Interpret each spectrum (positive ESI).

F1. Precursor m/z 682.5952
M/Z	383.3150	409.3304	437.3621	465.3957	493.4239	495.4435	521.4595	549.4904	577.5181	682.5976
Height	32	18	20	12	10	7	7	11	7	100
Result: The ion is C41H80NO6+. Class: Glycerolipids. Confidence 1.00. Elutes at 8.8 min.
Peak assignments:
383.3150 C23H43O4+
409.3304 C25H45O4+
437.3621 C27H49O4+
465.3957 C29H53O4+
493.4239 C31H57O4+
495.4435 C31H59O4+
577.5181 C37H69O4+
682.5976 C41H80NO6+ (precursor)

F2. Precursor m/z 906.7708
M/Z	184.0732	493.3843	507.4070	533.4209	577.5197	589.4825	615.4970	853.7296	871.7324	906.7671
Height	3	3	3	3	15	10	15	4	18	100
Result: [M+NH4]+ of C55H100O8. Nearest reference: TG 52:3;O2; the fit is partial. Compound class: triacylglycerol. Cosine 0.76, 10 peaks. Elutes at 8.8 min.
Peak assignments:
493.3843 C37H49+
533.4209 C33H57O5+
577.5197 C37H69O4+
589.4825 C37H65O5+
853.7296 C55H97O6+ (2 H2O + NH3 lost)
906.7671 C55H104NO8+ (precursor)

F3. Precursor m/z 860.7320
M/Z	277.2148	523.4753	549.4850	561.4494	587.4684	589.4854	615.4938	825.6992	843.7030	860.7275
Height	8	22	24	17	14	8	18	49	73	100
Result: The ion is C53H98NO7+. Class: Glycerolipids. Confidence 0.99. Elutes at 9.1 min.
Peak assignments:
277.2148 C18H29O2+
523.4753 C36H61NO+•
549.4850 C35H65O4+
561.4494 C35H61O5+
587.4684 C37H63O5+
589.4854 C37H65O5+
825.6992 C53H93O6+ (H2O + NH3 lost)
843.7030 C53H95O7+ (NH3 lost)
860.7275 C53H98NO7+ (precursor)

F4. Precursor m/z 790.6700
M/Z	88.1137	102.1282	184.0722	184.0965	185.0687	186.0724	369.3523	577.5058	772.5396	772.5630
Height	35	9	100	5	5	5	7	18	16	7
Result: Lipid: PC O-37:0 (C45H92NO7P, [M+H]+). Only the total of carbons and double bonds is known. Elutes at 9.1 min.
Peak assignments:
102.1282 C6H16N+
184.0722 C5H15NO4P+
184.0965 C9H14NO3+
369.3523 C27H45+

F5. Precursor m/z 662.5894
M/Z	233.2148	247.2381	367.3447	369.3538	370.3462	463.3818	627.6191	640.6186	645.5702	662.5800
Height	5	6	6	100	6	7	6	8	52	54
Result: Fragments are those of a cholesteryl ester. Mass fits CE 18:4, C45H72O2, as [M+NH4]+. Double-bond position and branching are not determined. Elutes at 9.1 min.
Peak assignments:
370.3462 C26H44N+
662.5800 C45H76NO2+ (precursor)

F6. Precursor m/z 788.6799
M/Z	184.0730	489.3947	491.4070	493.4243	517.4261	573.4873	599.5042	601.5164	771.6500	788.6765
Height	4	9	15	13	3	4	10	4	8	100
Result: The ion is C49H90NO6+. Class: Glycerolipids. Confidence 1.00. Elutes at 9.4 min.
Peak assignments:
184.0730 C9H12O4+•
489.3947 C31H53O4+
491.4070 C31H55O4+
493.4243 C31H57O4+
517.4261 C33H57O4+
573.4873 C37H65O4+
599.5042 C39H67O4+
601.5164 C39H69O4+
771.6500 C49H87O6+ (NH3 lost)
788.6765 C49H90NO6+ (precursor)

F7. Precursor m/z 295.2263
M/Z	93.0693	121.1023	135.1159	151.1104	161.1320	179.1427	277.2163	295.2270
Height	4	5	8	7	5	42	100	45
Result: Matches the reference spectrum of FA 18:3;O: C18H30O3, ion [M+H]+. Elutes at 9.5 min.
Peak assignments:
93.0693 C7H9+
135.1159 C10H15+
161.1320 C12H17+
179.1427 C12H19O+
277.2163 C18H29O2+ (H2O lost)
295.2270 C18H31O3+ (precursor)

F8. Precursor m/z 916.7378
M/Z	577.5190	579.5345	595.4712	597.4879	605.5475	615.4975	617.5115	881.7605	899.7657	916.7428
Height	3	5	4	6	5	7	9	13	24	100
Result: triacylglycerol; TG 56:10; C59H94O6; [M+NH4]+. Elutes at 9.7 min.
Peak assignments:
577.5190 C37H69O4+
579.5345 C37H71O4+
595.4712 C39H63O4+
597.4879 C39H65O4+
605.5475 C39H73O4+
615.4975 C39H67O5+
617.5115 C39H69O5+
916.7428 C59H98NO6+ (precursor)

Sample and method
Organism: Homo sapiens
Study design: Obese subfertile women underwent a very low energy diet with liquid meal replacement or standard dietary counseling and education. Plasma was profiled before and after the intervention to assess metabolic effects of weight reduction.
Material: plasma
Dataset: Metabolomics Workbench ST000708 - GNPS - Metabolic effects of weight reduction of very low energy diet vs dietary counseling
